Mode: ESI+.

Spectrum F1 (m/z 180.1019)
strong (>30%): 180.1010 [C10H14NO2+ (precursor)]
medium (5-30%): 162.0905 [C10H12NO+ (loss of H2O)]
weak (<5%): 120.0806 [C8H10N+ (loss of C2H4O2)] 134.0593 [C8H8NO+ (loss of C2H6O)] 134.0959 [C9H12N+ (loss of CH2O2)] 136.0755 [C8H10NO+ (loss of C2H4O)] 148.0751 [C9H10NO+ (loss of CH4O)] 152.0697 [C8H10NO2+ (loss of C2H4)] 152.1058 [C9H14NO+ (loss of CO)] 162.0540
Interpretation: Likely formula C10H13NO2 ([M+H]+, ion C10H14NO2+). Confidence 0.92. Elutes at 1.2 min.
Ranked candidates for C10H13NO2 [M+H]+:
- fusaric acid, CCCCc1ccc(C(=O)O)nc1: 10%
- 3-(5-ethyl-2-pyridinyl)propanoic acid, CCc1ccc(CCC(=O)O)nc1: 4%
- none of these: 86%

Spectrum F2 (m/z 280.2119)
strong (>30%): 204.1585 [C10H22NO3+ (loss of C3H8O2)] 280.2107 [C13H30NO5+ (precursor)]
medium (5-30%): 262.2002 [C13H28NO4+ (loss of H2O)]
weak (<5%): 128.1062 [C7H14NO+] 146.1166 160.1329 186.1479 [C10H20NO2+ (loss of C3H10O3)] 262.1054 262.1430
Interpretation: Likely formula C13H29NO5 ([M+H]+, ion C13H30NO5+). Confidence 0.83. Elutes at 1.3 min.

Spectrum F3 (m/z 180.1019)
strong (>30%): 180.1006 [C10H14NO2+ (precursor)]
medium (5-30%): 134.0955 [C9H12N+ (loss of CH2O2)] 148.0384 148.0747 [C9H10NO+ (loss of CH4O)] 162.0538 162.0903 [C10H12NO+ (loss of H2O)]
weak (<5%): 120.0801 [C8H10N+ (loss of C2H4O2)] 130.0280 152.0334 152.1062 [C9H14NO+ (loss of CO)]
Interpretation: Likely formula C10H13NO2 ([M+H]+, ion C10H14NO2+). Confidence 0.93. Elutes at 1.4 min.
Ranked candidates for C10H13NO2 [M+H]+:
- N-Methylphenylalanine, CNC(Cc1ccccc1)C(=O)O: 6%
- fusaric acid, CCCCc1ccc(C(=O)O)nc1: 4%
- none of these: 90%

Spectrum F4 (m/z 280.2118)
strong (>30%): 204.1585 [C10H22NO3+ (loss of C3H8O2)] 280.2111 [C13H30NO5+ (precursor)]
medium (5-30%): 262.2002 [C13H28NO4+ (loss of H2O)]
weak (<5%): 128.1062 [C7H14NO+] 146.1167 [C7H16NO2+] 160.1316 186.1482 [C10H20NO2+ (loss of C3H10O3)] 234.1116 262.1033 262.1447
Interpretation: Likely formula C13H29NO5 ([M+H]+, ion C13H30NO5+). Confidence 0.83. Elutes at 1.5 min.

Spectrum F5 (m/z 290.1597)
strong (>30%): 231.0854 [C10H15O6+ (loss of C3H9N)] 290.1597 [C13H24NO6+ (precursor)]
medium (5-30%): 85.0278 [C4H5O2+] 129.0539 [C6H9O3+] 147.0645 [C6H11O4+] 213.0750 [C10H13O5+ (loss of C3H11NO)]
weak (<5%): 60.0803 [C3H10N+] 101.0591 [C5H9O2+] 111.0434 [C6H7O2+] 144.1013 [C7H14NO2+]
Interpretation: Lipid: CAR 6:1;O2 (C13H23NO6, [M+H]+). Elutes at 1.5 min.

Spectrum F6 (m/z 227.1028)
strong (>30%): 116.0700 [C5H10NO2+] 227.1023 [C10H15N2O4+ (precursor)]
medium (5-30%): 70.0646 [C4H8N+ pyrrolinium (proline/pyrrolidine immonium)] 84.0438 [C4H6NO+ (piece *C1CCC(=O)N1)] 181.0964 [C9H13N2O2+ (loss of CH2O2)] 181.1330 209.0914 [C10H13N2O3+ (loss of H2O)]
weak (<5%): 84.0802 [C5H10N+] 130.0856
Interpretation: Putatively PyroGlu-Pro (C10H14N2O4, [M+H]+): O=C1CCC(C(=O)N2CCCC2C(=O)O)N1. Elutes at 1.5 min.

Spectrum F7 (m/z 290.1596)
strong (>30%): 231.0853 [C10H15O6+ (loss of C3H9N)] 290.1593 [C13H24NO6+ (precursor)]
medium (5-30%): 85.0278 [C4H5O2+] 129.0539 [C6H9O3+]
weak (<5%): 60.0803 [C3H10N+] 101.0591 [C5H9O2+] 103.0384 [C4H7O3+] 144.1008 [C7H14NO2+] 147.0644 [C6H11O4+] 213.0747 [C10H13O5+ (loss of C3H11NO)]
Interpretation: Composition C13H24NO6+; not identified further. Confidence 1.00. Elutes at 1.7 min.

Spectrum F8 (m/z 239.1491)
strong (>30%): 89.0591 [C4H9O2+] 133.0853 [C6H13O3+]
medium (5-30%): 107.0696 [C4H11O3+] 151.0958 [C6H15O4+ (loss of C4H8O2)] 177.1114 [C8H17O4+ (loss of C2H6O2)] 195.1223 [C8H19O5+ (loss of C2H4O)] 239.1468 [C10H23O6+ (precursor)]
Interpretation: Composition C10H23O6+; not identified further. Confidence 1.00. Elutes at 1.8 min.

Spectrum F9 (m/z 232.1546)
strong (>30%): 85.0279 [C4H5O2+] 173.0803 [C8H13O4+ (loss of C3H9N)] 232.1534 [C11H22NO4+ (precursor)]
weak (<5%): 60.0804 [C3H10N+] 88.0751 106.0854 129.0904 [C7H13O2+] 144.1015 [C7H14NO2+ (loss of C4H8O2)] 171.1372 214.0485
Interpretation: Fragments are those of a acylcarnitine. Mass fits CAR 4:0, C11H21NO4, as [M+H]+. Elutes at 1.8 min.

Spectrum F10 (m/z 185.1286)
strong (>30%): 125.1067 [C7H13N2+ (loss of C2H4O2)] 126.0906 [C7H12NO+ (loss of C2H5NO)] 185.1276 [C9H17N2O2+ (precursor)]
medium (5-30%): 100.0750 [C5H10NO+ (loss of C4H7NO)] 143.1171 [C7H15N2O+ (loss of C2H2O)]
weak (<5%): 167.1170
Interpretation: Composition C9H17N2O2+; not identified further. Likely class: Pyrrolidines. Confidence 1.00. Elutes at 1.9 min.

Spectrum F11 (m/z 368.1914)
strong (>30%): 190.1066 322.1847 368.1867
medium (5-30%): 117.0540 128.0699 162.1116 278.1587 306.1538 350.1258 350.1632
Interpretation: No confident match or formula. Elutes at 2.2 min.

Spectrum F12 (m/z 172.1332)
strong (>30%): 154.1220 [C9H16NO+ (loss of H2O)] 172.1325 [C9H18NO2+ (precursor)]
medium (5-30%): 137.0955 [C9H13O+ (loss of H2O + NH3)]
weak (<5%): 119.0849 [C9H11+ (loss of 2 H2O + NH3)] 155.1059 [C9H15O2+ (loss of NH3)]
Interpretation: [M+H]+ of gabapentin (C9H17NO2); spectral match. NCC1(CC(=O)O)CCCCC1. Elutes at 2.4 min.

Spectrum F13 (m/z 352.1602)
strong (>30%): 190.1067 [C8H16NO4+] 218.1015 [C9H16NO5+] 306.1538 [C13H24NO7+ (loss of CH2O2)] 352.1590 [C14H26NO9+ (precursor)]
medium (5-30%): 117.0540 [C5H9O3+] 128.0701 [C6H10NO2+] 219.1049 234.1328 [C10H20NO5+] 262.1277 [C11H20NO6+ (loss of C3H6O3)] 307.1573
Interpretation: Composition C14H26NO9+; not identified further. Confidence 1.00. Elutes at 2.4 min.

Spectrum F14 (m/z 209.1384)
strong (>30%): 89.0591 [C4H9O2+] 103.0747 [C5H11O2+] 133.0853 [C6H13O3+ (loss of C3H8O2)]
medium (5-30%): 59.0487 [C3H7O+] 147.1010 [C7H15O3+ (loss of C2H6O2)] 209.1409
weak (<5%): 107.0697 121.0854 [C5H13O3+ (loss of C4H8O2)] 165.1115 [C7H17O4+ (loss of C2H4O)] 177.1116
Interpretation: Composition C9H21O5+; not identified further. Confidence 1.00. Elutes at 2.5 min.

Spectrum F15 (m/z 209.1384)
strong (>30%): 89.0591 [C4H9O2+] 103.0747 [C5H11O2+] 133.0853 [C6H13O3+ (loss of C3H8O2)]
medium (5-30%): 59.0487 [C3H7O+] 147.1009 [C7H15O3+ (loss of C2H6O2)] 209.1389 [C9H21O5+ (precursor)]
weak (<5%): 107.0697 121.0854 165.1116 [C7H17O4+ (loss of C2H4O)] 177.1117
Interpretation: Composition C9H21O5+; not identified further. Confidence 1.00. Elutes at 2.6 min.

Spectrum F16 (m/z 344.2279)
strong (>30%): 89.0591 [C4H9O2+ (piece *CCOCCO)] 133.0853 [C6H13O3+ (piece *CCOCCOCCO)]
medium (5-30%): 107.0695 [C4H11O3+ (piece *OCCOCCO)] 136.1114 177.1114 [C8H17O4+ (piece *CCOCCOCCOCCO)] 239.1475 [C10H23O6+ (piece *OCCOCCOCCOCCOCCO)] 283.1740 [C12H27O7+ (piece *OCCOCCOCCOCCOCCOCCO)] 327.2000 [C14H31O8+ (loss of NH3)]
weak (<5%): 122.0958 151.0957
Interpretation: heptaethylene glycol, OCCOCCOCCOCCOCCOCCOCCO; C14H30O8, [M+NH4]+. No standard was run. Likely class: Organooxygen compounds. Confidence 0.95. Elutes at 2.6 min.
Ranked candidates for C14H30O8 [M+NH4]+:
- heptaethylene glycol, OCCOCCOCCOCCOCCOCCOCCO: 95%
- none of these: 5%

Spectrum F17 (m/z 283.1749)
strong (>30%): 89.0591 [C4H9O2+ (piece *CCOCCO)] 133.0853 [C6H13O3+ (piece *CCOCCOCCO)]
medium (5-30%): 107.0697 177.1115 [C8H17O4+ (piece *CCOCCOCCOCCO)] 283.1743 [C12H27O7+ (precursor)]
weak (<5%): 90.0623 134.0887 151.0959 [C6H15O4+ (piece *OCCOCCOCCO)] 195.1222 [C8H19O5+ (piece *OCCOCCOCCOCCO)] 239.1482 [C10H23O6+ (loss of C2H4O)]
Interpretation: [M+H]+, C12H26O7, OCCOCCOCCOCCOCCOCCO, Hexaethylene glycol [level 2]. Elutes at 2.6 min.

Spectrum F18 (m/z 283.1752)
strong (>30%): 89.0591 [C4H9O2+ (piece *CCOCCO)] 133.0854 [C6H13O3+ (piece *CCOCCOCCO)]
medium (5-30%): 107.0697 177.1116 [C8H17O4+ (piece *CCOCCOCCOCCO)] 283.1746 [C12H27O7+ (precursor)]
weak (<5%): 90.0624 134.0886 151.0959 [C6H15O4+ (piece *OCCOCCOCCO)] 195.1221 [C8H19O5+ (piece *OCCOCCOCCOCCO)] 239.1482 [C10H23O6+ (loss of C2H4O)]
Interpretation: Putatively Hexaethylene glycol (C12H26O7, [M+H]+): OCCOCCOCCOCCOCCOCCO. Elutes at 2.6 min.

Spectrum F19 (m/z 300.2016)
strong (>30%): 89.0590 [C4H9O2+ (piece *CCOCCO)] 133.0852 [C6H13O3+ (piece *CCOCCOCCO)] 283.1738 [C12H27O7+ (loss of NH3)]
medium (5-30%): 107.0696 [C4H11O3+ (piece *OCCOCCO)] 151.0956 [C6H15O4+ (piece *OCCOCCOCCO)] 177.1112 195.1214 [C8H19O5+ (piece *OCCOCCOCCOCCO)] 239.1480 [C10H23O6+ (piece *OCCOCCOCCOCCOCCO)] 240.1584
weak (<5%): 115.0745
Interpretation: Hexaethylene glycol, OCCOCCOCCOCCOCCOCCO; C12H26O7, [M+NH4]+. No standard was run. Confidence 0.93. Elutes at 2.6 min.
Ranked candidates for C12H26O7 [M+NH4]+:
- Hexaethylene glycol, OCCOCCOCCOCCOCCOCCO: 93%
- none of these: 7%

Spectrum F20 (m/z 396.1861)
strong (>30%): 234.1327 [C10H20NO5+] 262.1274 [C11H20NO6+] 350.1796 [C15H28NO8+ (loss of CH2O2)]
medium (5-30%): 117.0539 [C5H9O3+] 128.0699 [C6H10NO2+] 235.1360 263.1307 351.1830 396.1843 [C16H30NO10+ (precursor)]
weak (<5%): 190.1066 [C8H16NO4+]
Interpretation: Composition C16H30NO10+; not identified further. Confidence 0.93. Elutes at 2.8 min.

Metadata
Source given for the study: environmental samples
Acquired on: LTQ Orbitrap Elite
This injection: material: seawater or river water; setting: river water (Tijuana River); extract: PPL solid-phase extraction; method: LC-MS/MS positive mode, LTQ Orbitrap Elite; latitude and longitude as deposited: 32.55 N, 117.08 W; site: Tijuana River
Data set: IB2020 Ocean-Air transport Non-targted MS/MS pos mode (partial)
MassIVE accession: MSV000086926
